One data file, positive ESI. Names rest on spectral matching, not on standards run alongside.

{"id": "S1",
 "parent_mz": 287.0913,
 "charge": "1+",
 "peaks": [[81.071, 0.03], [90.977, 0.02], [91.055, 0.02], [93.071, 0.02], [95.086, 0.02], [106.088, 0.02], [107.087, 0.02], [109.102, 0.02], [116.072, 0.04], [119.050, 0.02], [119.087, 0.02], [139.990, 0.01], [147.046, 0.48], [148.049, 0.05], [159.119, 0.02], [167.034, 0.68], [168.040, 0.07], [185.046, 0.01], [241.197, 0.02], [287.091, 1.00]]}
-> Composition C16H15O5+; not identified further. Possibly formed in the source. Eluted at 268 s.
Fragment ions: 167.034 = C8H7O4+; 287.091 = precursor

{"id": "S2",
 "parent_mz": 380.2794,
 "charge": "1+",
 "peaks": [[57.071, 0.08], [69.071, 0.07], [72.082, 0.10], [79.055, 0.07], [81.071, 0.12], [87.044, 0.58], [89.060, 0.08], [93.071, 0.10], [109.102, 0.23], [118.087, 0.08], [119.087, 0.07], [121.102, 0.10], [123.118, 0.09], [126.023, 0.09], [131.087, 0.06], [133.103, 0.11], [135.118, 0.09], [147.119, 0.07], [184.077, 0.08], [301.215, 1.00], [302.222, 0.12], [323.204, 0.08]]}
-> Composition C22H38NO4+; not identified further. Eluted at 316 s.
Fragment ions: 57.071 = C4H9+; 69.071 = C5H9+; 79.055 = C6H7+; 81.071 = C6H9+; 87.044 = C4H7O2+; 93.071 = C7H9+; 135.118 = C10H15+; 301.215 = C20H29O2+ (C2H9NO2 lost); 302.222 = C20H30O2+•

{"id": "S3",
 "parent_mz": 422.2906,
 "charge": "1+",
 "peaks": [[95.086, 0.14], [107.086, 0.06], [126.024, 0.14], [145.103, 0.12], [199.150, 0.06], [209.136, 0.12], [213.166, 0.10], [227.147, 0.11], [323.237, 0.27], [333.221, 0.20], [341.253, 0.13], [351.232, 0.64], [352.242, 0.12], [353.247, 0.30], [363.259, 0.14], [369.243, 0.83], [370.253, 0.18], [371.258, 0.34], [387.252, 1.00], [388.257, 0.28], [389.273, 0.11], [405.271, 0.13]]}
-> Likely formula C24H36O5 ([M+NH4]+, ion C24H40NO5+). Likely class: Steroids and steroid derivatives. Eluted at 235 s.
Candidates for C24H36O5 [M+NH4]+, with the chance of each: 0.15 3a-7,12-diketo-cholanic-acid, CC(CCC(=O)O)C1CCC2C3C(=O)CC4CC(O)CCC4(C)C3CC(=O)C12C; 0.06 3alpha,12alpha-Dihydroxy-6-oxo-5beta-chol-7-en-24-oic Acid, CC(CCC(=O)O)C1CCC2C3=CC(=O)C4CC(O)CCC4(C)C3CC(O)C21C; 0.05 6,7-diketolithocholic acid, CC(CCC(=O)O)C1CCC2C3C(=O)C(=O)C4CC(O)CCC4(C)C3CCC12C; 0.74 other
Fragment ions: 95.086 = C7H11+; 107.086 = C8H11+; 323.237 = C23H31O+ (CH9NO4 lost); 333.221 = C24H29O+ (H11NO4 lost); 351.232 = C24H31O2+ (H9NO3 lost); 352.242 = C24H32O2+•; 369.243 = C24H33O3+ (2 H2O + NH3 lost); 387.252 = C24H35O4+ (H2O + NH3 lost)

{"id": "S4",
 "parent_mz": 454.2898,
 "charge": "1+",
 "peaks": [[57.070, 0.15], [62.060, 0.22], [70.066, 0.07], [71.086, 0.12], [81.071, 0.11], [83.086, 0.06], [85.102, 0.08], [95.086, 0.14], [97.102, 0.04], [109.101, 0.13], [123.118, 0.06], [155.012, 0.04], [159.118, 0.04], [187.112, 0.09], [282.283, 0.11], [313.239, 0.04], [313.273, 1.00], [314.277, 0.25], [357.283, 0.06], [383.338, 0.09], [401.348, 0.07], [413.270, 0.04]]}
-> C21H44NO7P, [M+H]+: LPE 16:0 or an isomer (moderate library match). Branching and the place of the chain on the backbone are not determined. Eluted at 311 s.
Fragment ions: 57.070 = C4H9+; 62.060 = C2H8NO+; 71.086 = C5H11+; 81.071 = C6H9+; 83.086 = C6H11+; 85.102 = C6H13+; 95.086 = C7H11+; 97.102 = C7H13+; 109.101 = C8H13+; 123.118 = C9H15+; 313.273 = C19H37O3+

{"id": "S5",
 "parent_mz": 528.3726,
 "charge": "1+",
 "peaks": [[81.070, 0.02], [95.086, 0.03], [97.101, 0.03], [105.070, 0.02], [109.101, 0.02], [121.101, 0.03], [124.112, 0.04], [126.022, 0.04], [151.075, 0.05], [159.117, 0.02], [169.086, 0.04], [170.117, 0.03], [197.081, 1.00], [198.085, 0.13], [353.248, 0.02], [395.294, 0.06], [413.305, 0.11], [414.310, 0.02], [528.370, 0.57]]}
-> No confident match or formula. Eluted at 264 s.

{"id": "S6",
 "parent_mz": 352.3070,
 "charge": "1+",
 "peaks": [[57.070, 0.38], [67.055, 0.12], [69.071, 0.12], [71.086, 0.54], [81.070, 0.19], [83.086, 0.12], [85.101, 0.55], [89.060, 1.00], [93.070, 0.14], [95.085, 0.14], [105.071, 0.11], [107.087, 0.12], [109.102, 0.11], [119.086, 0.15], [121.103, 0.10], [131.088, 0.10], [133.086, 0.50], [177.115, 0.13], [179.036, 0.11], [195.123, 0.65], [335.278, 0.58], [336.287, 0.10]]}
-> Likely formula C18H38O5 ([M+NH4]+, ion C18H42NO5+). Eluted at 308 s.
Candidates for C18H38O5 [M+NH4]+, with the chance of each: 0.19 2-[2-[2-(2-decoxyethoxy)ethoxy]ethoxy]ethanol, CCCCCCCCCCOCCOCCOCCOCCO; 0.81 other
Fragment ions: 57.070 = C4H9+; 67.055 = C5H7+; 69.071 = C5H9+; 71.086 = C5H11+; 81.070 = C6H9+; 83.086 = C6H11+; 85.101 = C6H13+; 93.070 = C7H9+; 95.085 = C7H11+; 105.071 = C8H9+; 109.102 = C8H13+; 119.086 = C9H11+; 195.123 = C8H19O5+; 335.278 = C18H39O5+ (NH3 lost)

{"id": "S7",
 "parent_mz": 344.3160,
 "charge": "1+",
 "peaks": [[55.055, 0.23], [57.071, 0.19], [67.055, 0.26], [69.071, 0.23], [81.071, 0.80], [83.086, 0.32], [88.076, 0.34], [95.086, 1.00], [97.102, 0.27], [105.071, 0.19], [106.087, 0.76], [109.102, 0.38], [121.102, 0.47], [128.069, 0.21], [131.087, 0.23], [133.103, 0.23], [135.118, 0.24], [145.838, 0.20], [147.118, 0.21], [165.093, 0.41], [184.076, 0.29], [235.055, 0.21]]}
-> Composition C20H42NO3+; not identified further. Eluted at 332 s.
Fragment ions: 55.055 = C4H7+; 57.071 = C4H9+; 67.055 = C5H7+; 69.071 = C5H9+; 81.071 = C6H9+; 83.086 = C6H11+; 88.076 = C4H10NO+; 95.086 = C7H11+; 97.102 = C7H13+; 109.102 = C8H13+; 121.102 = C9H13+; 135.118 = C10H15+

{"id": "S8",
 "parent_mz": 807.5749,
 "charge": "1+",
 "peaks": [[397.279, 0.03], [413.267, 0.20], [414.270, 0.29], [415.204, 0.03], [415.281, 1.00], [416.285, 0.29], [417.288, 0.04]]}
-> Composition C48H80NaO8+; not identified further. Likely class: Steroids and steroid derivatives. Eluted at 285 s.
Fragment ions: 415.281 = C24H40NaO4+

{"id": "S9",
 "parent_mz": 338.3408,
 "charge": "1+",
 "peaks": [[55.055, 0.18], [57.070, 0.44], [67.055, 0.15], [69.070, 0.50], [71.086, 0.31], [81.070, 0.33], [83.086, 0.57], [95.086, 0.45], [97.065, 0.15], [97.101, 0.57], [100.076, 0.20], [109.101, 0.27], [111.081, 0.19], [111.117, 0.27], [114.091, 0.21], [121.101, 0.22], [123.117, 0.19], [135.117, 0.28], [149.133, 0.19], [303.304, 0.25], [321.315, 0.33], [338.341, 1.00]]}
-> Composition C22H44NO+; not identified further. Likely class: Fatty Acyls. Eluted at 342 s.
Fragment ions: 55.055 = C4H7+; 57.070 = C4H9+; 67.055 = C5H7+; 69.070 = C5H9+; 71.086 = C5H11+; 81.070 = C6H9+; 83.086 = C6H11+; 95.086 = C7H11+; 97.065 = C6H9O+; 97.101 = C7H13+; 100.076 = C5H10NO+; 109.101 = C8H13+; 111.081 = C7H11O+; 111.117 = C8H15+; 114.091 = C6H12NO+; 121.101 = C9H13+; 123.117 = C9H15+; 135.117 = C10H15+; 149.133 = C11H17+; 303.304 = C22H39+ (H2O + NH3 lost); 321.315 = C22H41O+ (NH3 lost); 338.341 = precursor

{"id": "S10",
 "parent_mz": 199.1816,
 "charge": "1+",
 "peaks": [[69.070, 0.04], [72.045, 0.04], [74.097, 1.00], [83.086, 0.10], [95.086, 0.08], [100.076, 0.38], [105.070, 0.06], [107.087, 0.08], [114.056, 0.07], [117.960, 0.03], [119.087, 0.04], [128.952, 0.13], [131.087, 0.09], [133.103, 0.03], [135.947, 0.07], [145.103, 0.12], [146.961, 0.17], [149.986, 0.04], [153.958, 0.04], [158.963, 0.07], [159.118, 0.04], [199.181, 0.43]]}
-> Likely formula C11H22N2O ([M+H]+, ion C11H23N2O+). Likely class: Organic carbonic acids and derivatives. Eluted at 299 s.
Candidates for C11H22N2O [M+H]+, with the chance of each: 0.21 3-cyclohexyl-1,1-diethylurea, CCN(CC)C(=O)NC1CCCCC1; 0.79 other
Fragment ions: 72.045 = C3H6NO+; 74.097 = C4H12N+; 83.086 = C6H11+; 95.086 = C7H11+; 100.076 = C5H10NO+ (C6H13N lost); 105.070 = C8H9+ (C3H14N2O lost); 199.181 = precursor

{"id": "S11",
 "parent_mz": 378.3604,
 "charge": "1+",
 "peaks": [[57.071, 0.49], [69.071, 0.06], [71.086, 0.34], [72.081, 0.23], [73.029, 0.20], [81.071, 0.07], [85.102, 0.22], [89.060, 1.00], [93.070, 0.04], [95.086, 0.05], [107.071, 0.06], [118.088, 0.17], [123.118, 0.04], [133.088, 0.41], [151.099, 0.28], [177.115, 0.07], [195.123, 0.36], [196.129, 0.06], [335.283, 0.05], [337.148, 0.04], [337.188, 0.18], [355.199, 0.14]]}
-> Composition C21H48NO4+; not identified further. Eluted at 336 s.
Fragment ions: 57.071 = C4H9+; 69.071 = C5H9+; 71.086 = C5H11+; 73.029 = C3H5O2+; 81.071 = C6H9+; 85.102 = C6H13+; 93.070 = C7H9+; 95.086 = C7H11+; 107.071 = C4H11O3+; 123.118 = C9H15+

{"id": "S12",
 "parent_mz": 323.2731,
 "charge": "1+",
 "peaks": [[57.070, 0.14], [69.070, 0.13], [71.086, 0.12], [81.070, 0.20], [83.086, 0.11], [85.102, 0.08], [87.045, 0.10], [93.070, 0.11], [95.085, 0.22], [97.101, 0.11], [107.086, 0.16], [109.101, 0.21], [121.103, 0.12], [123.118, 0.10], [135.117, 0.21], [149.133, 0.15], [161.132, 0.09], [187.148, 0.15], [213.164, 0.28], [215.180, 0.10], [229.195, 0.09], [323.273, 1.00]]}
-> Composition C24H35+; not identified further. Eluted at 325 s.
Fragment ions: 57.070 = C4H9+; 69.070 = C5H9+; 71.086 = C5H11+; 81.070 = C6H9+; 83.086 = C6H11+; 85.102 = C6H13+; 93.070 = C7H9+; 95.085 = C7H11+; 97.101 = C7H13+; 107.086 = C8H11+; 109.101 = C8H13+; 135.117 = C10H15+; 149.133 = C11H17+; 161.132 = C12H17+; 187.148 = C14H19+; 213.164 = C16H21+; 215.180 = C16H23+; 229.195 = C17H25+ (C7H10 lost); 323.273 = precursor

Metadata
Species: Mus musculus
MS platform: Q-Exactive
Preparation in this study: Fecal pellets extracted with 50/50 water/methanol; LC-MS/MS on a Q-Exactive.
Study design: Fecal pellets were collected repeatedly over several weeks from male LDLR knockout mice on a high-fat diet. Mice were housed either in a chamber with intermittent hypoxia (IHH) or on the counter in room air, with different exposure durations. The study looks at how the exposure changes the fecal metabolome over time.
Sample: cage: 1; genotype: LDLR knockout; time: collection 8; setting: In chamber; dose: 8 weeks; treatment: intermittent hypoxia (IHH); extract: 50/50 water/methanol; latitude and longitude as deposited: 32.84 N, 117.26 W; material: feces; medium: high-fat diet
Data set: Mouse Fecal Metabolites
Accession: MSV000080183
